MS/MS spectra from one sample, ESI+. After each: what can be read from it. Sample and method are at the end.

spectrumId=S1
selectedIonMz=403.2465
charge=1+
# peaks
[95.0489, 40] C6H7O+, [109.1009, 100] C8H13+, [119.0852, 20] C9H11+,
[123.0437, 42] C7H7O2+, [147.1164, 23] C11H15+, [155.0699, 29] C8H11O3+,
[187.1476, 22] C14H19+, [189.1633, 31] C14H21+, [235.1317, 20] C14H19O3+,
[343.2256, 49] C22H31O3+ loss of C2H4O2
Call: C24H35O5+; most likely C24H34O5 as [M+H]+. No structure assigned. Likely class: Prenol lipids. Estimated probability 0.80. RT 6.6 min.

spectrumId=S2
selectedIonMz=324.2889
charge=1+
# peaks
[62.0601, 100] C2H8NO+, [67.0542, 10] C5H7+, [69.0698, 5] C5H9+,
[81.0697, 15] C6H9+, [83.0853, 4] C6H11+, [95.0853, 12] C7H11+,
[109.1009, 6] C8H13+, [307.2621, 32] C20H35O2+ loss of NH3, [308.2655, 4],
[324.2886, 20] C20H38NO2+ (precursor)
Call: [M+H]+ of NAE 18:2, C20H37NO2. Estimated probability 0.96. RT 6.6 min.

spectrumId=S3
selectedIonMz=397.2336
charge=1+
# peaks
[102.0548, 4], [152.0339, 7], [170.0445, 5],
[173.1321, 5] C13H17+, [177.0519, 35] C8H10NaO3+, [188.0550, 14],
[229.1945, 6] C17H25+, [243.1714, 68] C15H24NaO+, [244.1748, 6],
[397.2338, 100] C23H34NaO4+ (precursor)
Call: C23H34NaO4+; most likely C23H34O4 as [M+Na]+. No structure assigned. Likely class: Prenol lipids. Estimated probability 0.98. RT 6.6 min.

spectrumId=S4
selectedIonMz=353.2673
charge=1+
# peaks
[67.0542, 51] C5H7+, [69.0698, 44] C5H9+, [71.0855, 62] C5H11+,
[81.0697, 76] C6H9+, [95.0854, 67] C7H11+, [97.1010, 35] C7H13+,
[99.0802, 42] C6H11O+, [109.1010, 50] C8H13+, [279.2312, 36] C18H31O2+ loss of C3H6O2,
[353.2679, 100] C21H37O4+ (precursor)
Call: Composition C21H37O4+; not identified further. Estimated probability 1.00. RT 6.6 min.

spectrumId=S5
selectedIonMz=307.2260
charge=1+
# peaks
[81.0333, 19] C5H5O+, [81.0697, 20] C6H9+, [83.0853, 16] C6H11+,
[95.0489, 21] C6H7O+, [107.0853, 10] C8H11+, [109.0645, 59] C7H9O+,
[137.0594, 100] C8H9O2+, [165.1269, 57] C11H17O+, [275.1997, 20] C18H27O2+ loss of CH4O,
[307.2261, 52] C19H31O3+ (precursor)
Call: Composition C19H31O3+; not identified further. Estimated probability 1.00. RT 6.6 min.

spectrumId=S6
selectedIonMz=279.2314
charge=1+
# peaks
[67.0542, 68] C5H7+, [69.0698, 10] C5H9+, [81.0697, 100] C6H9+,
[95.0853, 100] C7H11+, [107.0853, 11] C8H11+, [109.1010, 39] C8H13+,
[123.1165, 24] C9H15+, [137.1322, 21] C10H17+, [173.1320, 12],
[279.2311, 41] C18H31O2+ (precursor)
Call: Composition C18H31O2+; not identified further. Likely class: Fatty Acyls. Estimated probability 1.00. RT 6.6 min.

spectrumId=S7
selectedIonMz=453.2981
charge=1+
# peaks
[85.0646, 25] C5H9O+, [95.0853, 12] C7H11+, [99.0802, 25] C6H11O+,
[109.1009, 12] C8H13+, [201.0905, 32] C13H13O2+, [203.1062, 100] C13H15O2+,
[217.1219, 21] C14H17O2+, [425.2672, 20] C27H37O4+ loss of C2H4, [435.2897, 16] C29H39O3+ loss of H2O,
[453.3027, 39] C29H41O4+ (precursor)
Call: Composition C29H41O4+; not identified further. Estimated probability 1.00. RT 6.6 min.

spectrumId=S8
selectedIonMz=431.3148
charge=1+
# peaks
[121.1009, 12], [147.1164, 10] C11H15+, [157.1007, 17] C12H13+,
[159.1164, 10] C12H15+, [253.1944, 56] C19H25+, [271.2049, 100] C19H27O+,
[272.2083, 13], [355.2619, 9], [413.3037, 28],
[431.3141, 11] C27H43O4+ (precursor)
Call: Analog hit: diosgenin | CC1CCC2(OC1)OC1CC3C4CC=C5CC(O)CCC5(C)C4CCC3(C)C1C2C | [M+H]+ | delta +15.9949 | +O. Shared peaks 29, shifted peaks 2. So [M+H]+ of C27H42O4. Reads as an extra oxygen (hydroxylated or oxidized form). Treat the relationship as a lead only. RT 6.6 min.

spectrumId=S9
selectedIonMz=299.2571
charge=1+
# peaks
[55.0544, 33] C4H7+, [69.0698, 91] C5H9+, [81.0697, 61] C6H9+,
[83.0853, 90] C6H11+, [95.0853, 64] C7H11+, [97.1010, 100] C7H13+,
[109.1010, 48] C8H13+, [111.1166, 39] C8H15+, [121.1009, 34],
[263.2363, 37] C18H31O+ loss of 2 H2O
Call: Composition C18H35O3+; not identified further. Estimated probability 1.00. RT 6.6 min.

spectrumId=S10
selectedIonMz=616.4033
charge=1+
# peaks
[81.0697, 9] C6H9+, [82.0649, 9] C5H8N+, [94.0649, 14] C6H8N+,
[126.0911, 21] C7H12NO+, [138.0910, 100] C8H12NO+, [156.1015, 19] C8H14NO2+,
[280.2628, 10] C18H34NO+, [388.3198, 19] C25H42NO2+, [418.3301, 14] C26H44NO3+,
[436.3408, 36] C26H46NO4+
Call: Composition C32H58NO10+; not identified further. Estimated probability 0.92. RT 6.7 min.

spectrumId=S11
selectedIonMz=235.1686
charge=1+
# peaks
[57.0700, 14] C4H9+, [123.0437, 1] C7H7O2+, [161.0956, 1] C11H13O+ loss of C4H10O,
[175.0751, 1], [179.1062, 21] C11H15O2+ loss of C4H8, [180.1096, 1],
[189.0906, 1], [191.0698, 2], [217.0853, 3],
[235.1686, 100] C15H23O2+ (precursor)
Call: C15H23O2+; most likely C15H22O2 as [M+H]+. No structure assigned. Estimated probability 0.95. RT 6.7 min.
Chance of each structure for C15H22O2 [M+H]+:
- 3,5-Ditert-butyl-4-hydroxybenzaldehyde, CC(C)(C)c1cc(C=O)cc(C(C)(C)C)c1O 0.38
- 3,5-Di-tert-butylsalicylaldehyde, CC(C)(C)c1cc(C=O)c(O)c(C(C)(C)C)c1 0.19
- 3,5-Di-tert-butylbenzoic acid, CC(C)(C)c1cc(C(=O)O)cc(C(C)(C)C)c1 0.04
- other 0.39

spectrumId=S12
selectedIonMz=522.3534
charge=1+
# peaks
[60.0809, 4], [86.0962, 15] C5H12N+, [104.1067, 58] C5H14NO+,
[124.9995, 5] C2H6O4P+, [184.0729, 100] C5H15NO4P+, [308.2938, 4] C20H38NO+,
[434.2944, 4], [481.2900, 6], [504.3440, 4] C26H51NO6P+ loss of H2O,
[522.3549, 13] C26H53NO7P+ (precursor)
Call: LPC 18:1, C26H52NO7P, [M+H]+; lysophosphatidylcholine by its class-specific fragments. RT 6.7 min.

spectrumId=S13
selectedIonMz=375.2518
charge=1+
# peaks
[69.0698, 43] C5H9+, [95.0853, 37] C7H11+, [109.1009, 100] C8H13+,
[123.0437, 43] C7H7O2+, [125.0593, 38] C7H9O2+, [145.1009, 38] C11H13+,
[153.0542, 66] C8H9O3+, [189.1633, 79] C14H21+, [201.1633, 37] C15H21+,
[325.2153, 38] C22H29O2+ loss of CH6O2
Call: Composition C23H35O4+; not identified further. Likely class: Prenol lipids. Estimated probability 0.99. RT 6.7 min.

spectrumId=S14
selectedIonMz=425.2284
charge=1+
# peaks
[71.0490, 78] C4H7O+, [81.0696, 15] C6H9+, [83.0853, 15] C6H11+,
[107.0852, 14] C8H11+, [177.0517, 33] C8H10NaO3+, [215.1425, 12] C15H19O+,
[267.1736, 25] C19H23O+, [271.1661, 53] C16H24NaO2+, [285.1840, 16] C19H25O2+,
[425.2285, 100] C24H34NaO5+ (precursor)
Call: C24H34NaO5+; most likely C24H34O5 as [M+Na]+. No structure assigned. Estimated probability 0.96. RT 6.7 min.

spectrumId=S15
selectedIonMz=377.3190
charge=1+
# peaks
[57.0701, 11] C4H9+, [69.0698, 64] C5H9+, [81.0697, 13] C6H9+,
[83.0853, 19] C6H11+, [157.1008, 46] C12H13+, [159.1164, 34] C12H15+,
[171.1164, 9] C13H15+, [251.1787, 11] C19H23+, [253.1942, 9] C19H25+,
[377.3192, 100] C28H41+ (precursor)
Call: Composition C28H41+; not identified further. Estimated probability 0.99. RT 6.8 min.

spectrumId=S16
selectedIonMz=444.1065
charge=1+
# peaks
[69.0698, 4], [119.0852, 4], [177.0518, 3],
[315.0880, 4], [383.0756, 3], [398.1016, 4] C24H16NO5+ loss of CH2O2,
[411.0724, 3], [426.0959, 100] C25H16NO6+ loss of H2O, [427.0996, 17],
[444.1064, 37] C25H18NO7+ (precursor)
Call: C25H18NO7+; most likely C25H17NO7 as [M+H]+. No structure assigned. Estimated probability 0.73. RT 6.8 min.
Chance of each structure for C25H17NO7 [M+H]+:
- COc1ccc2c3c(n(-c4ccc(O)c(C(=O)O)c4)c(=O)c2c1OC)-c1ccccc1C3=O 0.35
- other 0.65

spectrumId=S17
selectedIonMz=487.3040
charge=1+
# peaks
[201.1635, 16] C15H21+, [219.1738, 35] C15H23O+, [313.2153, 94] C21H29O2+,
[341.2101, 38] C22H29O3+, [390.0706, 29], [391.2618, 26] C27H35O2+ loss of C2H8O4,
[409.2726, 100] C27H37O3+ loss of C2H6O3, [446.1330, 17], [469.2935, 18] C29H41O5+ loss of H2O,
[487.3021, 27] C29H43O6+ (precursor)
Call: Composition C29H43O6+; not identified further. Estimated probability 1.00. RT 6.8 min.

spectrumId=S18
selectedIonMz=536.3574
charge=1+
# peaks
[75.0439, 9] C3H7O2+, [117.0907, 8] C6H13O2+, [135.0801, 81] C9H11O+,
[170.1536, 7] C10H20NO+, [173.0957, 17] C12H13O+, [209.1167, 100] C12H17O3+,
[210.1200, 6], [251.1635, 63] C15H23O3+, [309.2050, 14] C18H29O4+,
[500.2970, 30]
Call: C30H50NO7+; most likely C30H46O7 as [M+NH4]+. No structure assigned. Likely class: Benzene and substituted derivatives. Estimated probability 0.96. RT 6.8 min.

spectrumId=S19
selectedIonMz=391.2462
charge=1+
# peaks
[57.0700, 12] C4H9+, [71.0854, 16] C5H11+, [81.0697, 13] C6H9+,
[95.0853, 15] C7H11+, [109.1010, 12] C8H13+, [123.0438, 15] C7H7O2+,
[149.0230, 100] C8H5O3+, [167.0335, 11] C8H7O4+, [251.2003, 11] C16H27O2+,
[391.2478, 22] C23H35O5+ (precursor)
Call: Composition C23H35O5+; not identified further. Likely class: Prenol lipids. Estimated probability 1.00. RT 6.8 min.

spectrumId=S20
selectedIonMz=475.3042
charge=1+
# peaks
[57.0700, 19] C4H9+, [69.0698, 82] C5H9+, [83.0853, 31] C6H11+,
[125.1322, 26] C9H17+, [127.0751, 20] C7H11O2+, [135.0801, 28] C9H11O+,
[161.0957, 17] C11H13O+, [179.1062, 68] C11H15O2+, [191.1062, 100] C12H15O2+,
[303.2310, 63] C20H31O2+
Call: Composition C28H43O6+; not identified further. Likely class: Prenol lipids. Estimated probability 0.94. RT 6.9 min.

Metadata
Species: Alternaria
Instrument: Q Exactive
Method: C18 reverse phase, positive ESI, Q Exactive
Extract: ethyl acetate
Material: fungal culture extract
Time: 3 weeks
Study: Chemical and Genetic Fungal Diversity
